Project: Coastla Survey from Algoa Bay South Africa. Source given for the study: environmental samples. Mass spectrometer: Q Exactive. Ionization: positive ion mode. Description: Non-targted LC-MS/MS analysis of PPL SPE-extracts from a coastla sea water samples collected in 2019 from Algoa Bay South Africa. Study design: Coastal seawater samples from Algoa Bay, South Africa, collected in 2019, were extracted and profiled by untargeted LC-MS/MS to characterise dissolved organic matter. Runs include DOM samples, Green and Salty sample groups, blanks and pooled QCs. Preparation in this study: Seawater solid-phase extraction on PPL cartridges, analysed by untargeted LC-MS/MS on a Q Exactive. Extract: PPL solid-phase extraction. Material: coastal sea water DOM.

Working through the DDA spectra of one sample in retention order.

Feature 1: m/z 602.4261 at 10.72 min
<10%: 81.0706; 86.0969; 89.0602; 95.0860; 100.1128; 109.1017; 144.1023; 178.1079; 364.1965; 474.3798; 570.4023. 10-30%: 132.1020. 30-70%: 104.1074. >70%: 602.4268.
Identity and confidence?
C32H60NO9+ fits the precursor and fragments; [M+H]+ of C32H59NO9. Structure not assigned.
Peak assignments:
- 86.0969 C5H12N+
- 95.0860 C7H11+
- 100.1128 C6H14N+
- 104.1074 C5H14NO+
- 132.1020 C6H14NO2+
- 178.1079 C7H16NO4+
- 364.1965 C16H30NO8+
- 602.4268 C32H60NO9+ (precursor)

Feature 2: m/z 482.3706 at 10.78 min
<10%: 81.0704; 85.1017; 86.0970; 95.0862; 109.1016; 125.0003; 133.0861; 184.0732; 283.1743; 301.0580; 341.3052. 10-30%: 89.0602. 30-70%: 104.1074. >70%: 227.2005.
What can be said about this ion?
The ion is C24H52NO8+. Likely class: Fatty Acyls.
Peak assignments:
- 89.0602 C4H9O2+
- 227.2005 C14H27O2+

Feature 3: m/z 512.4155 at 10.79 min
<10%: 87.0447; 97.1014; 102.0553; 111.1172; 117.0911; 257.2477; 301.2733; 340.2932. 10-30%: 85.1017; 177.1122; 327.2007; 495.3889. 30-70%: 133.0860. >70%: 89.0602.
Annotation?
The ion is C26H58NO8+. Likely class: Organooxygen compounds.
Peak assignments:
- 85.1017 C6H13+
- 89.0602 C4H9O2+
- 117.0911 C6H13O2+
- 177.1122 C8H17O4+
- 257.2477 C16H33O2+
- 495.3889 C26H55O8+ (NH3 lost)

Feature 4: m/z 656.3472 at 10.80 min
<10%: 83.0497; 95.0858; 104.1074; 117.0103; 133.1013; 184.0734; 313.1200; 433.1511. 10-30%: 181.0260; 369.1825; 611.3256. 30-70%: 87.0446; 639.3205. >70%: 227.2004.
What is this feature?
Level 4: C38H52NO5P | [M+Na]+.
Peak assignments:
- 83.0497 C5H7O+
- 87.0446 C4H7O2+
- 95.0858 C7H11+
- 104.1074 C5H14NO+
- 227.2004 C14H27O2+
- 611.3256 C37H49NaO4P+ (CH3NO lost)
- 639.3205 C38H49NaO5P+ (NH3 lost)

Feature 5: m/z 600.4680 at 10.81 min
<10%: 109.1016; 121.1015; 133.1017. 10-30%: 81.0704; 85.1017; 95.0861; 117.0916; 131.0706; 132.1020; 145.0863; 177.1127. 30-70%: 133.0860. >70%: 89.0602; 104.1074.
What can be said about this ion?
The ion is C30H66NO10+.
Peak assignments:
- 81.0704 C6H9+
- 85.1017 C6H13+
- 89.0602 C4H9O2+
- 95.0861 C7H11+
- 109.1016 C8H13+
- 117.0916 C6H13O2+
- 121.1015 C9H13+
- 131.0706 C6H11O3+
- 145.0863 C7H13O3+
- 177.1127 C8H17O4+

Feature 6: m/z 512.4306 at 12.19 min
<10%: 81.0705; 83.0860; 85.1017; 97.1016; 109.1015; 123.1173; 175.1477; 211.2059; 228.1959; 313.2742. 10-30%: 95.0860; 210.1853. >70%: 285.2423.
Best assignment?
Tentative composition C30H58NO5+. Likely class: Glycerolipids.
Peak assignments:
- 81.0705 C6H9+
- 95.0860 C7H11+
- 97.1016 C7H13+
- 109.1015 C8H13+
- 210.1853 C13H24NO+
- 228.1959 C13H26NO2+
- 285.2423 C17H33O3+

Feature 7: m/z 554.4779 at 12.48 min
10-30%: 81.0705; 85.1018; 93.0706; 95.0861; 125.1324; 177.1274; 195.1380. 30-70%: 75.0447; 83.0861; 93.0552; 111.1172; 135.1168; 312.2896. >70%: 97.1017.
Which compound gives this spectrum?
The ion is C33H64NO5+.
Peak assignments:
- 75.0447 C3H7O2+
- 81.0705 C6H9+
- 83.0861 C6H11+
- 85.1018 C6H13+
- 93.0552 C3H9O3+
- 93.0706 C7H9+
- 95.0861 C7H11+
- 97.1017 C7H13+
- 111.1172 C8H15+
- 125.1324 C9H17+
- 135.1168 C10H15+
- 177.1274 C12H17O+
- 195.1380 C12H19O2+
- 312.2896 C19H38NO2+

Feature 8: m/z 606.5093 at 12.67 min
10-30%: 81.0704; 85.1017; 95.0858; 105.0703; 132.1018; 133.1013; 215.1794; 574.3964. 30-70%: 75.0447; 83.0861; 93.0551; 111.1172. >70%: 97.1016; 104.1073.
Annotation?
The ion is C37H68NO5+.
Peak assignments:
- 75.0447 C3H7O2+
- 81.0704 C6H9+
- 83.0861 C6H11+
- 85.1017 C6H13+
- 93.0551 C3H9O3+
- 95.0858 C7H11+
- 97.1016 C7H13+
- 105.0703 C8H9+
- 111.1172 C8H15+
- 215.1794 C16H23+
